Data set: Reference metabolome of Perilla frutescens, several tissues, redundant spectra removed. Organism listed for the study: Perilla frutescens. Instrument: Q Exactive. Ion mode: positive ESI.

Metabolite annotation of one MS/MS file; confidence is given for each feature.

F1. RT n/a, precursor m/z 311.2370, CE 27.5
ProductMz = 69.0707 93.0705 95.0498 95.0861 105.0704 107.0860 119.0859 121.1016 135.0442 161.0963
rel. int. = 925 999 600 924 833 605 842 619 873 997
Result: Ion formula C22H31O+; adduct and structure open. Confidence 0.99.
Possible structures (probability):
- Desogestrel, C#CC1(O)CCC2C3CCC4=CCCCC4C3C(=C)CC21CC as [M+H]+, p=0.07
- CC(C=CC=C(C)C1=CC2=C(C)CCCC2(C)CCC1)=CC=O as [M+H]+, p=0.07
- CC(C=CC=C(C)C1=CC2=C(CCC1)CCCC2(C)C)=CC=O as [M+H]+, p=0.06
- CC12Cc3cocc3CC1CCC1C2CCC2(C)C1CCC2(C)O as [M+H-H2O]+, p=0.04
- not listed, p=0.76
Peaks:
- m/z 69.0707 C5H9+
- m/z 93.0705 C7H9+
- m/z 95.0498 C6H7O+
- m/z 95.0861 C7H11+
- m/z 105.0704 C8H9+
- m/z 107.0860 C8H11+
- m/z 119.0859 C9H11+ (loss of C13H20O)
- m/z 121.1016 C9H13+ (loss of C13H18O)
- m/z 161.0963 C11H13O+ (loss of C11H18)

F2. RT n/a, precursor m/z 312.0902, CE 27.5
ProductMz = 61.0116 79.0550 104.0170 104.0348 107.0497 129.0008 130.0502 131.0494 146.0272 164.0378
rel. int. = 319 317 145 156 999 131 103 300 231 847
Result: Likely formula C14H17NO5S ([M+H]+, ion C14H18NO5S+). Confidence 0.97.
Peaks:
- m/z 61.0116 C2H5S+
- m/z 79.0550 C6H7+
- m/z 104.0170 C3H6NOS+
- m/z 104.0348 C3H6NO3+
- m/z 107.0497 C7H7O+
- m/z 129.0008 C5H5O2S+ (loss of C9H13NO3)
- m/z 130.0502 C5H8NO3+ (loss of C9H10O2S)
- m/z 131.0494 C9H7O+ (loss of C5H11NO4S)
- m/z 146.0272 C5H8NO2S+ (loss of C9H10O3)
- m/z 164.0378 C5H10NO3S+ (loss of C9H8O2)

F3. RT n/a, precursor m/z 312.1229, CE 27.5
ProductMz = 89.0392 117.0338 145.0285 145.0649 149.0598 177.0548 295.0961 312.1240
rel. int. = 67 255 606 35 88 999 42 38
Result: Ion formula C18H18NO4+; adduct and structure open. Confidence 1.00.
Peaks:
- m/z 89.0392 C7H5+
- m/z 117.0338 C8H5O+ (loss of C10H13NO3)
- m/z 145.0285 C9H5O2+ (loss of C9H13NO2)
- m/z 149.0598 C9H9O2+ (loss of C9H9NO2)
- m/z 177.0548 C10H9O3+ (loss of C8H9NO)
- m/z 312.1240 precursor

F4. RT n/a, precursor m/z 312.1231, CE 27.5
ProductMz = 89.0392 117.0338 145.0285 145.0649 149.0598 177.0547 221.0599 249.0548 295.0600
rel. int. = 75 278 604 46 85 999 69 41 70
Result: Ion formula C18H18NO4+; adduct and structure open. Confidence 1.00.
Peaks:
- m/z 89.0392 C7H5+
- m/z 117.0338 C8H5O+ (loss of C10H13NO3)
- m/z 145.0285 C9H5O2+ (loss of C9H13NO2)
- m/z 145.0649 C10H9O+ (loss of C8H9NO3)
- m/z 149.0598 C9H9O2+ (loss of C9H9NO2)
- m/z 177.0547 C10H9O3+ (loss of C8H9NO)
- m/z 221.0599 C15H9O2+ (loss of C3H9NO2)
- m/z 249.0548 C16H9O3+ (loss of C2H9NO)

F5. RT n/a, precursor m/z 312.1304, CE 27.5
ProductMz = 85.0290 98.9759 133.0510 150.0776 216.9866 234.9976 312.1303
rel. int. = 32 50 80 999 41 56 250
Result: Likely formula C12H17N5O5 ([M+H]+, ion C12H18N5O5+). Confidence 0.96.
Peaks:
- m/z 133.0510 C6H5N4+ (loss of C6H13NO5)
- m/z 150.0776 C6H8N5+ (loss of C6H10O5)
- m/z 312.1303 precursor

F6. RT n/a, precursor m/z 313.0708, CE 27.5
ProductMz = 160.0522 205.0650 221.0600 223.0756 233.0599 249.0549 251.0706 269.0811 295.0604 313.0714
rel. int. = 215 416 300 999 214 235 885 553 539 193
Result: 4-(3,4-dihydroxyphenyl)-6,7-dihydroxynaphthalene-2-carboxylic acid, C17H12O6, [M+H]+, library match (level 2). SMILES O=C(O)c1cc(-c2ccc(O)c(O)c2)c2cc(O)c(O)cc2c1. Belongs to Naphthalenes.
Peaks:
- m/z 160.0522 C10H8O2+•
- m/z 205.0650 C15H9O+ (loss of C2H4O5)
- m/z 221.0600 C15H9O2+ (loss of C2H4O4)
- m/z 223.0756 C15H11O2+ (loss of C2H2O4)
- m/z 233.0599 C16H9O2+ (loss of CH4O4)
- m/z 249.0549 C16H9O3+ (loss of CH2O2 + H2O)
- m/z 251.0706 C16H11O3+ (loss of CH2O3)
- m/z 269.0811 C16H13O4+ (loss of CO2)
- m/z 295.0604 C17H11O5+ (loss of H2O)
- m/z 313.0714 precursor

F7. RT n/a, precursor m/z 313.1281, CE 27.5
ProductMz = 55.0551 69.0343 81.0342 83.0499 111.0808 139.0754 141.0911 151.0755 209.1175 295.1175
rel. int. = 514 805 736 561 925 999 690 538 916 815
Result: Ion formula C15H21O7+; adduct and structure open. Confidence 0.99.
Peaks:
- m/z 55.0551 C4H7+
- m/z 69.0343 C4H5O+
- m/z 81.0342 C5H5O+
- m/z 83.0499 C5H7O+
- m/z 111.0808 C7H11O+
- m/z 139.0754 C8H11O2+ (loss of C7H10O5)
- m/z 141.0911 C8H13O2+ (loss of C7H8O5)
- m/z 151.0755 C9H11O2+ (loss of C6H10O5)
- m/z 209.1175 C12H17O3+ (loss of C3H4O4)
- m/z 295.1175 C15H19O6+ (loss of H2O)

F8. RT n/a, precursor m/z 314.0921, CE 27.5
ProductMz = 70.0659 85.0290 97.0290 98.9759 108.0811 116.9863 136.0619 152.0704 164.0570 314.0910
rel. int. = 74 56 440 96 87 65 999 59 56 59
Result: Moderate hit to 5'-Deoxy-5'-(methylsulfinyl)adenosine, CS(=O)CC1OC(n2cnc3c(N)ncnc32)C(O)C1O; C11H15N5O4S as [M+H]+. The formula is firmer than the structure. Compound class: 5'-deoxyribonucleosides.
Peaks:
- m/z 70.0659 C4H8N+
- m/z 97.0290 C5H5O2+
- m/z 136.0619 C5H6N5+ (loss of C6H10O4S)
- m/z 152.0704 C8H10NO2+ (loss of C3H6N4O2S)
- m/z 164.0570 C6H6N5O+ (loss of C5H10O3S)
- m/z 314.0910 precursor
